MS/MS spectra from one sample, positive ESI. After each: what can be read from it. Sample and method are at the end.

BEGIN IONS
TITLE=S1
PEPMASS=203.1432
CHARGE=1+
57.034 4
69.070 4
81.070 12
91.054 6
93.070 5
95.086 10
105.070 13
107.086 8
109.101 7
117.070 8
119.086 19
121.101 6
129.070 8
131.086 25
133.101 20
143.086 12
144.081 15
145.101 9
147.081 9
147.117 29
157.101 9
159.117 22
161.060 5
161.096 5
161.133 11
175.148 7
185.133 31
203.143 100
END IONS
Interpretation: Composition C14H19O+; not identified further. Retention time: 4.7 min.
Peak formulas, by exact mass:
- 203.143 C14H19O+ precursor
- 185.133 C14H17+ loss of H2O
- 175.148 C13H19+ loss of CO
- 161.133 C12H17+ loss of C2H2O
- 161.096 C11H13O+ loss of C3H6
- 159.117 C12H15+ loss of C2H4O
- 157.101 C12H13+ loss of C2H6O
- 147.117 C11H15+ loss of C3H4O
- 147.081 C10H11O+ loss of C4H8
- 145.101 C11H13+ loss of C3H6O
- 143.086 C11H11+ loss of C3H8O
- 131.086 C10H11+ loss of C4H8O
- 129.070 C10H9+ loss of C4H10O
- 119.086 C9H11+ loss of C5H8O
- 117.070 C9H9+ loss of C5H10O
- 109.101 C8H13+ loss of C6H6O
- 107.086 C8H11+ loss of C6H8O
- 105.070 C8H9+ loss of C6H10O
- 95.086 C7H11+
- 93.070 C7H9+
- 91.054 C7H7+
- 81.070 C6H9+
- 69.070 C5H9+
- 57.034 C3H5O+

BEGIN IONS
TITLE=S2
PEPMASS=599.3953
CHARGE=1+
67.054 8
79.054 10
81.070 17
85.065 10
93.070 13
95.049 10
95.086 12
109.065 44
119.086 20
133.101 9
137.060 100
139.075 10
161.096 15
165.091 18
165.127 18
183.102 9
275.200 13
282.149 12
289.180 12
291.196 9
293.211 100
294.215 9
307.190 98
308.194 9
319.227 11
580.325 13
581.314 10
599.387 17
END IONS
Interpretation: Composition C36H55O7+; not identified further. Retention time: 5.5 min.
Peak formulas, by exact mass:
- 319.227 C20H31O3+
- 307.190 C18H27O4+
- 293.211 C18H29O3+
- 291.196 C18H27O3+
- 289.180 C18H25O3+
- 275.200 C18H27O2+
- 183.102 C10H15O3+
- 165.127 C11H17O+
- 165.091 C10H13O2+
- 161.096 C11H13O+
- 139.075 C8H11O2+
- 137.060 C8H9O2+
- 119.086 C9H11+
- 109.065 C7H9O+
- 95.086 C7H11+
- 95.049 C6H7O+
- 93.070 C7H9+
- 85.065 C5H9O+
- 81.070 C6H9+
- 79.054 C6H7+
- 67.054 C5H7+

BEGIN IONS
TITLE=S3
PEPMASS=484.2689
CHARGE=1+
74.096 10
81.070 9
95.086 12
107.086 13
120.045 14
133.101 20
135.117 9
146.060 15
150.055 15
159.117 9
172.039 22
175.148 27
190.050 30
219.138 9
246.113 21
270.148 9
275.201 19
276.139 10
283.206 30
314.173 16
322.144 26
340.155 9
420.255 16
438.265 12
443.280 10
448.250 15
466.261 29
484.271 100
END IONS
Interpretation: Composition C28H38NO6+; not identified further. Retention time: 5.2 min.
Peak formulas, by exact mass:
- 484.271 C28H38NO6+ precursor
- 448.250 C28H34NO4+ loss of 2 H2O
- 438.265 C27H36NO4+ loss of CH2O2
- 420.255 C27H34NO3+ loss of CH2O2 + H2O
- 340.155 C20H22NO4+
- 322.144 C20H20NO3+
- 314.173 C16H26O6+•
- 283.206 C20H27O+
- 276.139 C19H18NO+
- 275.201 C18H27O2+
- 270.148 C17H20NO2+
- 246.113 C14H16NO3+
- 219.138 C14H19O2+
- 190.050 C10H8NO3+
- 175.148 C13H19+
- 172.039 C10H6NO2+
- 159.117 C12H15+
- 150.055 C8H8NO2+
- 146.060 C9H8NO+
- 135.117 C10H15+
- 120.045 C7H6NO+
- 107.086 C8H11+
- 95.086 C7H11+
- 81.070 C6H9+
- 74.096 C4H12N+

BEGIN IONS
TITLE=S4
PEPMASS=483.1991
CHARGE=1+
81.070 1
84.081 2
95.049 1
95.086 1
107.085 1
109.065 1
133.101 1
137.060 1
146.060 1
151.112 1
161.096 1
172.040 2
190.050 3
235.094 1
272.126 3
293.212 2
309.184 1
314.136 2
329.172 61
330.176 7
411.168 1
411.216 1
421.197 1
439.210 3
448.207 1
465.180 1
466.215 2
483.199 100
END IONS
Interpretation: Likely formula C25H32O8 ([M+Na]+, ion C25H32NaO8+). Retention time: 5.0 min.
Peak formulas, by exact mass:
- 483.199 C25H32NaO8+ precursor
- 439.210 C24H32NaO6+ loss of CO2
- 329.172 C18H26NaO4+

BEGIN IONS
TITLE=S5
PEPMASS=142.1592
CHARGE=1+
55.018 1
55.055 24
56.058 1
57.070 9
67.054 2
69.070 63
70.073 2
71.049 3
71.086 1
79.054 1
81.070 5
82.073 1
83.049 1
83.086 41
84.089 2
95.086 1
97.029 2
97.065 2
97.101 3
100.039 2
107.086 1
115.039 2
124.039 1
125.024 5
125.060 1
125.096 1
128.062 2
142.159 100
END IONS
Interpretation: Composition C9H20N+; not identified further. Retention time: 4.9 min.
Peak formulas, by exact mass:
- 142.159 C9H20N+ precursor
- 97.101 C7H13+ loss of C2H7N
- 83.086 C6H11+ loss of C3H9N
- 69.070 C5H9+ loss of C4H11N
- 57.070 C4H9+ loss of C5H11N
- 55.055 C4H7+ loss of C5H13N

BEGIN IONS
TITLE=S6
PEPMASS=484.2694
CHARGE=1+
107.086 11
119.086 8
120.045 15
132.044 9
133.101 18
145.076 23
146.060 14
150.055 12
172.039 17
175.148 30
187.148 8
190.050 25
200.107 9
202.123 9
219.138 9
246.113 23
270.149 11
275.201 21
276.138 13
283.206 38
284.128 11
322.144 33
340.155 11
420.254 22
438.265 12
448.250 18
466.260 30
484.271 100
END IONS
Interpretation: Composition C28H38NO6+; not identified further. Retention time: 4.7 min.
Peak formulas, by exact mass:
- 484.271 C28H38NO6+ precursor
- 466.260 C28H36NO5+ loss of H2O
- 448.250 C28H34NO4+ loss of 2 H2O
- 438.265 C27H36NO4+ loss of CH2O2
- 420.254 C27H34NO3+ loss of CH2O2 + H2O
- 340.155 C20H22NO4+
- 322.144 C20H20NO3+
- 284.128 C17H18NO3+
- 283.206 C20H27O+
- 276.138 C19H18NO+
- 275.201 C18H27O2+
- 270.149 C17H20NO2+
- 246.113 C14H16NO3+
- 219.138 C14H19O2+
- 202.123 C13H16NO+
- 200.107 C13H14NO+
- 190.050 C10H8NO3+
- 187.148 C14H19+
- 175.148 C13H19+
- 172.039 C10H6NO2+
- 150.055 C8H8NO2+
- 146.060 C9H8NO+
- 132.044 C8H6NO+
- 120.045 C7H6NO+
- 119.086 C9H11+
- 107.086 C8H11+

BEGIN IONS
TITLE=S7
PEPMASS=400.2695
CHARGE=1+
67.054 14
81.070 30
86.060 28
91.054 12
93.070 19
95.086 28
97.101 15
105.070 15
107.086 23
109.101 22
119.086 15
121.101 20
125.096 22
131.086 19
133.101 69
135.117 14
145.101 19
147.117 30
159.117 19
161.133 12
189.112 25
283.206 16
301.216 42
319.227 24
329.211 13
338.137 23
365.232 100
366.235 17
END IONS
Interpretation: Composition C21H38NO6+; not identified further. Retention time: 5.3 min.
Peak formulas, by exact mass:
- 365.232 C21H33O5+ loss of H2O + NH3
- 329.211 C21H29O3+ loss of H9NO3
- 319.227 C20H31O3+ loss of CH7NO3
- 301.216 C20H29O2+ loss of CH9NO4
- 283.206 C20H27O+
- 189.112 C9H17O4+
- 161.133 C12H17+
- 159.117 C12H15+
- 147.117 C11H15+
- 145.101 C11H13+
- 135.117 C10H15+
- 131.086 C10H11+
- 125.096 C8H13O+
- 119.086 C9H11+
- 109.101 C8H13+
- 107.086 C8H11+
- 105.070 C8H9+
- 97.101 C7H13+
- 95.086 C7H11+
- 93.070 C7H9+
- 91.054 C7H7+
- 81.070 C6H9+
- 67.054 C5H7+

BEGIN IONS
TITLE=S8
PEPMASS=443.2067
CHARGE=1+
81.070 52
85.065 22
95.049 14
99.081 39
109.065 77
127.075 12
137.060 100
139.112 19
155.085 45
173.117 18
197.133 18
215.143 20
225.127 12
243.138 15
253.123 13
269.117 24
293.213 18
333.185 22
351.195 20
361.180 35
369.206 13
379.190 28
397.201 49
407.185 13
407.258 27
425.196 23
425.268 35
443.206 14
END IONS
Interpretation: Composition C25H31O7+; not identified further. Retention time: 5.0 min.
Peak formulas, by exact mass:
- 443.206 C25H31O7+ precursor
- 425.196 C25H29O6+ loss of H2O
- 407.185 C25H27O5+ loss of 2 H2O
- 397.201 C24H29O5+ loss of CH2O2
- 379.190 C24H27O4+ loss of CH2O2 + H2O
- 369.206 C23H29O4+ loss of C2H2O3
- 361.180 C24H25O3+ loss of CH6O4
- 351.195 C23H27O3+ loss of C2H4O4
- 333.185 C23H25O2+
- 269.117 C17H17O3+
- 253.123 C17H17O2+
- 243.138 C16H19O2+
- 225.127 C16H17O+
- 215.143 C15H19O+
- 197.133 C15H17+
- 173.117 C9H17O3+
- 155.085 C12H11+
- 139.112 C9H15O+
- 137.060 C8H9O2+
- 127.075 C7H11O2+
- 109.065 C7H9O+
- 99.081 C6H11O+
- 95.049 C6H7O+
- 85.065 C5H9O+
- 81.070 C6H9+

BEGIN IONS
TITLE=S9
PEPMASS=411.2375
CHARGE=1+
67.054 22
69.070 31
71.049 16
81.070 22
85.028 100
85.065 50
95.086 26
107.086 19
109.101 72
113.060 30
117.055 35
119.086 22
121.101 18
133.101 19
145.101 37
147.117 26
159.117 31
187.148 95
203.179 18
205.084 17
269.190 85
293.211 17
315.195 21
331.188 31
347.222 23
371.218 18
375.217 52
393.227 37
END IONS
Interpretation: Tentative composition C22H35O7+. Retention time: 5.5 min.
Peak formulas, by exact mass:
- 393.227 C22H33O6+ loss of H2O
- 375.217 C22H31O5+ loss of 2 H2O
- 347.222 C21H31O4+ loss of CH2O2 + H2O
- 315.195 C20H27O3+ loss of C2H8O4
- 293.211 C18H29O3+
- 269.190 C19H25O+
- 203.179 C15H23+
- 187.148 C14H19+
- 159.117 C12H15+
- 147.117 C11H15+
- 145.101 C11H13+
- 119.086 C9H11+
- 117.055 C5H9O3+
- 113.060 C6H9O2+
- 109.101 C8H13+
- 107.086 C8H11+
- 95.086 C7H11+
- 85.065 C5H9O+
- 85.028 C4H5O2+
- 81.070 C6H9+
- 71.049 C4H7O+
- 69.070 C5H9+
- 67.054 C5H7+

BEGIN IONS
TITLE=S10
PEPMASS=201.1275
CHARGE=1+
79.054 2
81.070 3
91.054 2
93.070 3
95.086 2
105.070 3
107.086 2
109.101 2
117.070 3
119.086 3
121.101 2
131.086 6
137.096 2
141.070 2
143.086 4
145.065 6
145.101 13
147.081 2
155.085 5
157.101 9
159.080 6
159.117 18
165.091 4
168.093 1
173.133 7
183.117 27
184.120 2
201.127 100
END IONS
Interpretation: Composition C14H17O+; not identified further. Retention time: 4.8 min.
Peak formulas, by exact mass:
- 201.127 C14H17O+ precursor
- 183.117 C14H15+ loss of H2O
- 173.133 C13H17+ loss of CO
- 159.117 C12H15+ loss of C2H2O
- 159.080 C11H11O+ loss of C3H6
- 157.101 C12H13+ loss of C2H4O
- 155.085 C12H11+ loss of C2H6O
- 147.081 C10H11O+ loss of C4H6
- 145.101 C11H13+ loss of C3H4O
- 145.065 C10H9O+ loss of C4H8
- 143.086 C11H11+ loss of C3H6O
- 141.070 C11H9+ loss of C3H8O
- 137.096 C9H13O+ loss of C5H4
- 131.086 C10H11+ loss of C4H6O
- 119.086 C9H11+ loss of C5H6O
- 117.070 C9H9+ loss of C5H8O
- 109.101 C8H13+ loss of C6H4O
- 107.086 C8H11+ loss of C6H6O
- 105.070 C8H9+ loss of C6H8O
- 95.086 C7H11+
- 93.070 C7H9+
- 91.054 C7H7+
- 81.070 C6H9+
- 79.054 C6H7+

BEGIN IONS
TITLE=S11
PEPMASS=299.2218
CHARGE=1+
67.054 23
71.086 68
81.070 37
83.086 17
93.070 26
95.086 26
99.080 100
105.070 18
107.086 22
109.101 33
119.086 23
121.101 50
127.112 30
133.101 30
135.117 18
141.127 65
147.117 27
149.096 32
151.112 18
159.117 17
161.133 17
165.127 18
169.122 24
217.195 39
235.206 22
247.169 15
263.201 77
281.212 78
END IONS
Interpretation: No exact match. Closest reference: FA 18:2;O ([M+H]+ 297.2424), shifted by +1.9793 (+O -CH2). Ion C17H31O4+, neutral C17H30O4. The formula is firmer than the structure. Retention time: 4.8 min.
Peak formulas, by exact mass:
- 281.212 C17H29O3+ loss of H2O
- 263.201 C17H27O2+ loss of 2 H2O
- 235.206 C16H27O+ loss of CH2O2 + H2O
- 169.122 C10H17O2+
- 165.127 C11H17O+
- 161.133 C12H17+
- 151.112 C10H15O+
- 149.096 C10H13O+
- 147.117 C11H15+
- 135.117 C10H15+
- 127.112 C8H15O+
- 119.086 C9H11+
- 109.101 C8H13+
- 107.086 C8H11+
- 105.070 C8H9+
- 99.080 C6H11O+
- 95.086 C7H11+
- 93.070 C7H9+
- 83.086 C6H11+
- 81.070 C6H9+
- 71.086 C5H11+
- 67.054 C5H7+

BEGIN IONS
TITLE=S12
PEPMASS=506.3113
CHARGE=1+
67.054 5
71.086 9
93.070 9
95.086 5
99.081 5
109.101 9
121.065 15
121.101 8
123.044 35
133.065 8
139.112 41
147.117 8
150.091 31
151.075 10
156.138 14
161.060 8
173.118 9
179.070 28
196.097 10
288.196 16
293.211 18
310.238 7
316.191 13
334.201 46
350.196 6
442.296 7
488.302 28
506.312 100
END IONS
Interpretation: Likely formula C28H43NO7 ([M+H]+, ion C28H44NO7+). Retention time: 4.5 min.
Peak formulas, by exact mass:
- 506.312 C28H44NO7+ precursor
- 488.302 C28H42NO6+ loss of H2O
- 442.296 C27H40NO4+ loss of CH2O2 + H2O
- 350.196 C19H28NO5+
- 334.201 C19H28NO4+
- 316.191 C19H26NO3+
- 310.238 C18H32NO3+
- 293.211 C18H29O3+
- 288.196 C18H26NO2+
- 196.097 C10H14NO3+
- 179.070 C10H11O3+
- 173.118 C9H17O3+
- 161.060 C10H9O2+
- 156.138 C9H18NO+
- 151.075 C9H11O2+
- 150.091 C9H12NO+
- 147.117 C11H15+
- 139.112 C9H15O+
- 133.065 C9H9O+
- 123.044 C7H7O2+
- 121.065 C8H9O+
- 109.101 C8H13+
- 99.081 C6H11O+
- 95.086 C7H11+
- 93.070 C7H9+
- 71.086 C5H11+
- 67.054 C5H7+

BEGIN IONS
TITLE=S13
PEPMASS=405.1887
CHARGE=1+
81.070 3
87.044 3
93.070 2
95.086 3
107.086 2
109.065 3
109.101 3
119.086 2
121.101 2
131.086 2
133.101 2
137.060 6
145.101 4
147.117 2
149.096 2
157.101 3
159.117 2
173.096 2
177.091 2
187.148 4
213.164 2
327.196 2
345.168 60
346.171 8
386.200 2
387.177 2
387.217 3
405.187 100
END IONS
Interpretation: Likely formula C20H30O7 ([M+Na]+, ion C20H30NaO7+). Retention time: 4.9 min.
Peak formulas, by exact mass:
- 405.187 C20H30NaO7+ precursor
- 345.168 C18H26NaO5+ loss of C2H4O2
- 187.148 C14H19+
- 157.101 C12H13+
- 145.101 C11H13+
- 137.060 C8H9O2+
- 109.101 C8H13+
- 109.065 C7H9O+
- 107.086 C8H11+
- 95.086 C7H11+
- 87.044 C4H7O2+
- 81.070 C6H9+
Structure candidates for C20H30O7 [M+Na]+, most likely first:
- 0.05 CC(=O)OCC1(C)C(OC(C)=O)CCC2(C)C(CCC(=O)O)C(=O)CCC12
- 0.04 COC1C=C(C)CC(O)C2(O)C(CC2(C)COC(C)=O)C(COC(C)=O)=C1
- 0.04 CC(=O)OCC12CCC(C)=CC1OC1C(O)C(OC(C)=O)C2(C)C1(C)CO
- 0.87 not listed

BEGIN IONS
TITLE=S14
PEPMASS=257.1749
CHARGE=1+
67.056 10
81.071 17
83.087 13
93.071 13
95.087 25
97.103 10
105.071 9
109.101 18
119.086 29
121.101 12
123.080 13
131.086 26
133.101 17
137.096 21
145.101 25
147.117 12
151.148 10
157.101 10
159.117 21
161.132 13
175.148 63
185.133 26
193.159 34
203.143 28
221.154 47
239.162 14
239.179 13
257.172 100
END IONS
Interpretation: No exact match. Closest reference: Prostaglandin D1 Alcohol, CCCCCC(O)C=CC1C(=O)CC(O)C1CCCCCCCO ([M+H]+ 341.2686), shifted by -84.0939 (-C6H12). That gives C14H24O4 ([M+H]+). Treat the relationship as a lead only. Retention time: 5.1 min.
Peak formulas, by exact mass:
- 257.172 C14H25O4+ precursor
- 221.154 C14H21O2+ loss of 2 H2O
- 203.143 C14H19O+ loss of 3 H2O
- 193.159 C13H21O+ loss of CH2O2 + H2O
- 185.133 C14H17+ loss of H8O4
- 175.148 C13H19+ loss of CH6O4
- 161.132 C12H17+ loss of C2H8O4
- 159.117 C12H15+ loss of C2H10O4
- 157.101 C12H13+
- 147.117 C11H15+
- 145.101 C11H13+
- 131.086 C10H11+
- 119.086 C9H11+
- 109.101 C8H13+

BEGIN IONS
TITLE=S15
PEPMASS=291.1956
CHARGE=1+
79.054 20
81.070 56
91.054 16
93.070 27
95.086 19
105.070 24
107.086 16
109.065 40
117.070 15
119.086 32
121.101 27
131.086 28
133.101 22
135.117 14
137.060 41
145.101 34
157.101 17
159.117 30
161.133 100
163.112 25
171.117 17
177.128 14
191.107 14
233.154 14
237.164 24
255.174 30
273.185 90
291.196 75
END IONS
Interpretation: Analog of Trestolone (CC1C=C2CC(=O)CCC2C2CCC3(C)C(O)CCC3C12); mass difference +1.9793, +O -CH2. Ion C18H27O3+, neutral C18H26O3. The formula is firmer than the structure. Retention time: 4.6 min.
Peak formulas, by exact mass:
- 291.196 C18H27O3+ precursor
- 273.185 C18H25O2+ loss of H2O
- 255.174 C18H23O+ loss of 2 H2O
- 191.107 C12H15O2+
- 177.128 C12H17O+
- 171.117 C13H15+
- 163.112 C11H15O+
- 161.133 C12H17+
- 159.117 C12H15+
- 157.101 C12H13+
- 145.101 C11H13+
- 135.117 C10H15+
- 131.086 C10H11+
- 119.086 C9H11+
- 117.070 C9H9+
- 109.065 C7H9O+
- 107.086 C8H11+
- 105.070 C8H9+
- 95.086 C7H11+
- 93.070 C7H9+
- 91.054 C7H7+
- 81.070 C6H9+
- 79.054 C6H7+

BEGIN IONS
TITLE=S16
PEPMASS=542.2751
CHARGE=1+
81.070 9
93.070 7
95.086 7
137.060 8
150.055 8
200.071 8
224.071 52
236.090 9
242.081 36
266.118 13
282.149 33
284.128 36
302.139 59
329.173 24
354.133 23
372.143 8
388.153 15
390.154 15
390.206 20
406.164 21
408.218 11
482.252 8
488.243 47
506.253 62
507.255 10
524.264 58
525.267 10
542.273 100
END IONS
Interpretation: Composition C30H40NO8+; not identified further. Retention time: 5.3 min.
Peak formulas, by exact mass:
- 542.273 C30H40NO8+ precursor
- 524.264 C30H38NO7+ loss of H2O
- 506.253 C30H36NO6+ loss of 2 H2O
- 488.243 C30H34NO5+ loss of 3 H2O
- 408.218 C25H30NO4+
- 390.206 C25H28NO3+
- 390.154 C20H24NO7+
- 388.153 C21H24O7+•
- 372.143 C20H22NO6+
- 354.133 C20H20NO5+
- 302.139 C17H20NO4+
- 284.128 C17H18NO3+
- 282.149 C18H20NO2+
- 266.118 C17H16NO2+
- 242.081 C14H12NO3+
- 224.071 C14H10NO2+
- 200.071 C12H10NO2+
- 150.055 C8H8NO2+
- 137.060 C8H9O2+
- 95.086 C7H11+
- 93.070 C7H9+
- 81.070 C6H9+

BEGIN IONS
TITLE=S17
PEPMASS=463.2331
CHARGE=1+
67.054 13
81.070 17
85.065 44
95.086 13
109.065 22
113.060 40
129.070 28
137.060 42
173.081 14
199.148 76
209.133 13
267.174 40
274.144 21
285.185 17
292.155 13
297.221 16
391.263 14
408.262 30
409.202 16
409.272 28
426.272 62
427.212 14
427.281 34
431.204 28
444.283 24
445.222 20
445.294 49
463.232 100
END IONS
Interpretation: Composition C25H35O8+; not identified further. Retention time: 4.9 min.
Peak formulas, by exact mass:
- 463.232 C25H35O8+ precursor
- 445.222 C25H33O7+ loss of H2O
- 427.212 C25H31O6+ loss of 2 H2O
- 409.202 C25H29O5+ loss of 3 H2O
- 297.221 C21H29O+
- 285.185 C19H25O2+
- 267.174 C19H23O+
- 209.133 C16H17+
- 199.148 C15H19+
- 173.081 C8H13O4+
- 137.060 C8H9O2+
- 129.070 C10H9+
- 113.060 C6H9O2+
- 109.065 C7H9O+
- 95.086 C7H11+
- 85.065 C5H9O+
- 81.070 C6H9+
- 67.054 C5H7+

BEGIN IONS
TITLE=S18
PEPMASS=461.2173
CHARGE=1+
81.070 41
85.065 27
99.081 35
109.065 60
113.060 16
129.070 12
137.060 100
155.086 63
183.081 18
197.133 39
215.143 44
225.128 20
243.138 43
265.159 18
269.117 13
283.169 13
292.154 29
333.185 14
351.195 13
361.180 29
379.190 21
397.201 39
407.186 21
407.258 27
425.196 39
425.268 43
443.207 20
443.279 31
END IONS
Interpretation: Composition C25H33O8+; not identified further. Retention time: 5.0 min.
Peak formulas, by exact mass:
- 443.207 C25H31O7+ loss of H2O
- 425.196 C25H29O6+ loss of 2 H2O
- 407.186 C25H27O5+ loss of 3 H2O
- 397.201 C24H29O5+ loss of CH2O2 + H2O
- 379.190 C24H27O4+ loss of CH6O4
- 361.180 C24H25O3+
- 351.195 C23H27O3+
- 333.185 C23H25O2+
- 283.169 C19H23O2+
- 269.117 C17H17O3+
- 265.159 C19H21O+
- 243.138 C16H19O2+
- 225.128 C16H17O+
- 215.143 C15H19O+
- 197.133 C15H17+
- 183.081 C13H11O+
- 155.086 C12H11+
- 137.060 C8H9O2+
- 129.070 C10H9+
- 113.060 C6H9O2+
- 109.065 C7H9O+
- 99.081 C6H11O+
- 85.065 C5H9O+
- 81.070 C6H9+

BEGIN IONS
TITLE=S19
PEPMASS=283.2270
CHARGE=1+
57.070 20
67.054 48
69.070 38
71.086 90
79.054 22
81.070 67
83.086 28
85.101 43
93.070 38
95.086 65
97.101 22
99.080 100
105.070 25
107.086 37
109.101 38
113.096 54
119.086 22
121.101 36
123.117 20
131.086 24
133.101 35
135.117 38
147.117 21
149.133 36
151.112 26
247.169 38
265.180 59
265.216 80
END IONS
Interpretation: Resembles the [M+H-H2O]+ spectrum of FA 18:1;O2 (m/z 297.2424); the precursor differs by -CH2. Ion formula C17H31O3+. The scaffold is a hypothesis. Retention time: 5.5 min.
Peak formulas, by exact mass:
- 265.216 C17H29O2+ loss of H2O
- 151.112 C10H15O+
- 149.133 C11H17+
- 147.117 C11H15+
- 135.117 C10H15+
- 131.086 C10H11+
- 123.117 C9H15+
- 119.086 C9H11+
- 113.096 C7H13O+
- 109.101 C8H13+
- 107.086 C8H11+
- 105.070 C8H9+
- 99.080 C6H11O+
- 97.101 C7H13+
- 95.086 C7H11+
- 93.070 C7H9+
- 85.101 C6H13+
- 83.086 C6H11+
- 81.070 C6H9+
- 79.054 C6H7+
- 71.086 C5H11+
- 69.070 C5H9+
- 67.054 C5H7+
- 57.070 C4H9+

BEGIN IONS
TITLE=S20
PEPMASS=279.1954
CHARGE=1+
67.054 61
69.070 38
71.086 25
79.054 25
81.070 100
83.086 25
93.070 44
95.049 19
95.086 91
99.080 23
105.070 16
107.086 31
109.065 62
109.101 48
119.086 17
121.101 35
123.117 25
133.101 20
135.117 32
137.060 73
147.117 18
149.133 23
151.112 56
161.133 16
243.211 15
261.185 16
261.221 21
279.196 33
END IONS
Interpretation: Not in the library, but it fragments like FA 18:3;O offset by -16.0313 = -CH4. Likely C17H26O3, observed as [M+H]+. The formula is firmer than the structure. Retention time: 5.5 min.
Peak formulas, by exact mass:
- 279.196 C17H27O3+ precursor
- 261.185 C17H25O2+ loss of H2O
- 161.133 C12H17+
- 151.112 C10H15O+
- 149.133 C11H17+
- 147.117 C11H15+
- 135.117 C10H15+
- 123.117 C9H15+
- 119.086 C9H11+
- 109.101 C8H13+
- 109.065 C7H9O+
- 107.086 C8H11+
- 105.070 C8H9+
- 99.080 C6H11O+
- 95.086 C7H11+
- 95.049 C6H7O+
- 93.070 C7H9+
- 83.086 C6H11+
- 81.070 C6H9+
- 79.054 C6H7+
- 71.086 C5H11+
- 69.070 C5H9+
- 67.054 C5H7+

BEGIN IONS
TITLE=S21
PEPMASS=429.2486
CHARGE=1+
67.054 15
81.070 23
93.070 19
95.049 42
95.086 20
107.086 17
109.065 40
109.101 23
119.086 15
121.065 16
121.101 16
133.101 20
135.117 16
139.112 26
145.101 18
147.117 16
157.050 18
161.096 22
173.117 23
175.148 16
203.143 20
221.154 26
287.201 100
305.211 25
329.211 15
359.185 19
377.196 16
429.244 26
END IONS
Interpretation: Composition C22H37O8+; not identified further. Retention time: 4.6 min.
Peak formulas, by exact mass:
- 429.244 C22H37O8+ precursor
- 377.196 C21H29O6+ loss of CH8O2
- 359.185 C21H27O5+ loss of CH10O3
- 329.211 C21H29O3+
- 305.211 C19H29O3+
- 287.201 C19H27O2+
- 221.154 C14H21O2+
- 203.143 C14H19O+
- 175.148 C13H19+
- 173.117 C9H17O3+
- 161.096 C11H13O+
- 157.050 C7H9O4+
- 147.117 C11H15+
- 145.101 C11H13+
- 139.112 C9H15O+
- 135.117 C10H15+
- 121.065 C8H9O+
- 119.086 C9H11+
- 109.101 C8H13+
- 109.065 C7H9O+
- 107.086 C8H11+
- 95.086 C7H11+
- 95.049 C6H7O+
- 93.070 C7H9+
- 81.070 C6H9+
- 67.054 C5H7+

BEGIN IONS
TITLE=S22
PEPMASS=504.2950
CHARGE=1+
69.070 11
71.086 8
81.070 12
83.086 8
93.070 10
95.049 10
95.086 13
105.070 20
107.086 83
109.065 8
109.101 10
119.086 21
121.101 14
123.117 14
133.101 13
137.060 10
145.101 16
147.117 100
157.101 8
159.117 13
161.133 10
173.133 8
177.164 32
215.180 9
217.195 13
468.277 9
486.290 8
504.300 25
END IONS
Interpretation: Tentative composition C28H42NO7+. Retention time: 5.2 min.
Peak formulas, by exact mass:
- 504.300 C28H42NO7+ precursor
- 217.195 C16H25+
- 215.180 C16H23+
- 177.164 C13H21+
- 173.133 C13H17+
- 161.133 C12H17+
- 159.117 C12H15+
- 157.101 C12H13+
- 147.117 C11H15+
- 145.101 C11H13+
- 137.060 C8H9O2+
- 123.117 C9H15+
- 119.086 C9H11+
- 109.101 C8H13+
- 109.065 C7H9O+
- 107.086 C8H11+
- 105.070 C8H9+
- 95.086 C7H11+
- 95.049 C6H7O+
- 93.070 C7H9+
- 83.086 C6H11+
- 81.070 C6H9+
- 71.086 C5H11+
- 69.070 C5H9+

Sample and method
Sample origin: Alternaria
Mass spectrometer: Q Exactive
Preparation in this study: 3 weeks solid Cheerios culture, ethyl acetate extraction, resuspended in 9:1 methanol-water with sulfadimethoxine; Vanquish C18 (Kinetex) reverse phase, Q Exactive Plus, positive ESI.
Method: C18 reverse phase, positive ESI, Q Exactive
Material: fungal culture extract
Time: 3 weeks
Extract: ethyl acetate
Data set: Chemical and Genetic Fungal Diversity
